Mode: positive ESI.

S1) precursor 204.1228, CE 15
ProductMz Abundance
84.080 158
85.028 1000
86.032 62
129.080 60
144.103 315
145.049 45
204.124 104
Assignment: The ion is C9H18NO4+. Estimated probability 1.00. It comes off at 0.9 min.
Annotated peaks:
- 84.080 = C5H10N+
- 85.028 = C4H5O2+
- 144.103 = C7H14NO2+
- 145.049 = C6H9O4+
- 204.124 = C9H18NO4+ (precursor)

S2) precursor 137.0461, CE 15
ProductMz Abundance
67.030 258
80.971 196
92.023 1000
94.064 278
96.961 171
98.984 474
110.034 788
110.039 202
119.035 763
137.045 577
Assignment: Ion C5H5N4O+, likely [M+H]+ of C5H4N4O; structure open. Estimated probability 0.95. It comes off at 1.0 min.
Chance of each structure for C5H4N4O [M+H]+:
- Allopurinol, Oc1ncnc2n[nH]cc12: 46%
- Hypoxanthine, Oc1ncnc2nc[nH]c12: 4%
- not listed: 50%
Annotated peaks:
- 67.030 = C3H3N2+
- 92.023 = C4H2N3+
- 110.034 = C4H4N3O+
- 119.035 = C5H3N4+
- 137.045 = C5H5N4O+ (precursor)

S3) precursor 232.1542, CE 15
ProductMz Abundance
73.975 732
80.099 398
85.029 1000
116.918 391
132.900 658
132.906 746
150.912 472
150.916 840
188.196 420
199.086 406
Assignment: Lipid: CAR 4:0 (C11H21NO4, [M+H]+). It comes off at 2.1 min.
Annotated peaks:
- 85.029 = C4H5O2+

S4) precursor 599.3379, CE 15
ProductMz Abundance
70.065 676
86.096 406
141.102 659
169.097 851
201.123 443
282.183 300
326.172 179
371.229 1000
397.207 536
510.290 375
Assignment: Ion C27H47N6O9+, likely [M+H]+ of C27H46N6O9; structure open. Class: Polypeptides. Estimated probability 0.97. It comes off at 3.0 min.
Annotated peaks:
- 70.065 = C4H8N+
- 86.096 = C5H12N+
- 141.102 = C7H13N2O+
- 169.097 = C8H13N2O2+
- 201.123 = C9H17N2O3+
- 326.172 = C15H24N3O5+
- 510.290 = C24H40N5O7+

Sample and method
Mass spectrometer: Waters SYNAPT G2-S
